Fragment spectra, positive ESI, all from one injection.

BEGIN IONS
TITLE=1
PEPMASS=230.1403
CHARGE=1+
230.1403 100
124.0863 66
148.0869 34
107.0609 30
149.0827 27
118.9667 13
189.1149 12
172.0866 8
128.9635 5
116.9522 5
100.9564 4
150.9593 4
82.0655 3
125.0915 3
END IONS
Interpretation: The ion is C12H16N5+. Likely class: Diazines. Confidence 1.00. It comes off at 736 s.

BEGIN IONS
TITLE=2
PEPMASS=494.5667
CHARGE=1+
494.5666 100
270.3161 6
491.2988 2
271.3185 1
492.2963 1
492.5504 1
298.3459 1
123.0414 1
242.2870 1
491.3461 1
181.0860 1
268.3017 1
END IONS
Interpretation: The ion is C34H72N+. Confidence 0.94. It comes off at 19 s.

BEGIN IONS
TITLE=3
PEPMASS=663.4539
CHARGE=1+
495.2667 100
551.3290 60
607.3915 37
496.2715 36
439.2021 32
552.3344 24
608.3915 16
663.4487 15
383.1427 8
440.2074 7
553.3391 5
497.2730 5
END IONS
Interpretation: Level 2: Tris(2,4-di-tert-butylphenyl)phosphate | C42H63O4P | [M+H]+ | CC(C)(C)c1ccc(OP(=O)(Oc2ccc(C(C)(C)C)cc2C(C)(C)C)Oc2ccc(C(C)(C)C)cc2C(C)(C)C)c(C(C)(C)C)c1. (Organic phosphoric acids and derivatives). It comes off at 669 s.

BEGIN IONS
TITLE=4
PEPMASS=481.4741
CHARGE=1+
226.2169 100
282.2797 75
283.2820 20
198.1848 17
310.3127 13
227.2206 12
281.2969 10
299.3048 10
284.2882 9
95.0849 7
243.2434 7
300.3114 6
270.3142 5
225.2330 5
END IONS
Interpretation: Likely formula C30H60N2O2 ([M+H]+, ion C30H61N2O2+). Confidence 0.96. It comes off at 614 s.
Candidates for C30H60N2O2 [M+H]+, with the chance of each: CCCCCCCCCCCCCCCC(=O)NCCNC(=O)CCCCCCCCCCC (in silico): 0.18; not listed: 0.82

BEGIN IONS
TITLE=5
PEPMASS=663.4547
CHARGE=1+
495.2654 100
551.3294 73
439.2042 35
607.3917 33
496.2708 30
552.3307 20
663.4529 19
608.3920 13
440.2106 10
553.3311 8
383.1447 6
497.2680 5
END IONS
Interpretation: Neutral formula C42H63O4P ([M+H]+); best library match Tris(2,4-di-tert-butylphenyl)phosphate, SMILES CC(C)(C)c1ccc(OP(=O)(Oc2ccc(C(C)(C)C)cc2C(C)(C)C)Oc2ccc(C(C)(C)C)cc2C(C)(C)C)c(C(C)(C)C)c1. Belongs to Organic acids and derivatives > Organic phosphoric acids and derivatives. It comes off at 671 s.

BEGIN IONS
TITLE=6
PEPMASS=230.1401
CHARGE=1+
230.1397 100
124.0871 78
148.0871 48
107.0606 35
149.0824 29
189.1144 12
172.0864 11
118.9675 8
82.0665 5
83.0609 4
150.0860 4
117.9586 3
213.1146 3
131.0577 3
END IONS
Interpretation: The ion is C12H16N5+. Likely class: Diazines. Confidence 1.00. It comes off at 735 s.

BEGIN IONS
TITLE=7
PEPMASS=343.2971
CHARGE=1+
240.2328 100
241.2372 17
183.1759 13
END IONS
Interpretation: The ion is C19H39N2O3+. Likely class: Carboxylic acids and derivatives. Confidence 1.00. It comes off at 337 s.

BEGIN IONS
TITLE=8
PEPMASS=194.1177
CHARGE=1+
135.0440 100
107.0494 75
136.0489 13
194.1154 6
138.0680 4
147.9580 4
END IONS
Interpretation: The ion is C11H16NO2+. Confidence 1.00. It comes off at 169 s.
Candidates, with the chance of each: (4-carboxyphenyl)methyl-trimethylazanium, C[N+](C)(C)Cc1ccc(C(=O)O)cc1 as [M]+: 0.14; 2-phenyl-2-(trimethylazaniumyl)acetate, C[N+](C)(C)C(C(=O)[O-])c1ccccc1 as [M+H]+: 0.03; C[N+](C)(C)CC(=O)c1ccc(O)cc1 as [M]+ (in silico): 0.03; not listed: 0.80

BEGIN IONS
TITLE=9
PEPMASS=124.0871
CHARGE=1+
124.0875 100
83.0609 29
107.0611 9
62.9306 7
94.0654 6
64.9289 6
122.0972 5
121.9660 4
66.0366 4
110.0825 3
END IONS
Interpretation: The ion is C6H10N3+. Likely class: Diazines. May be an in-source fragment. Confidence 1.00. It comes off at 732 s.

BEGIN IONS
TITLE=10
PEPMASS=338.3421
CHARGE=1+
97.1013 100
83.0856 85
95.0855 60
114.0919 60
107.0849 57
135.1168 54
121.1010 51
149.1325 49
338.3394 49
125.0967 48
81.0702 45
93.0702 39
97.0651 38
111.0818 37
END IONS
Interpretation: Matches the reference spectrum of FA 22:1 amide: C22H43NO, ion [M+H]+. Class: fatty acid amide. It comes off at 568 s.

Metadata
Mass spectrometer: maXis
Study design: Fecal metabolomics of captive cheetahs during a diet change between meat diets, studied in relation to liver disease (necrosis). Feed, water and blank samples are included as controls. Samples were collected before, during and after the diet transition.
This injection: method: C18 positive ESI maXis; run type: blank
Title: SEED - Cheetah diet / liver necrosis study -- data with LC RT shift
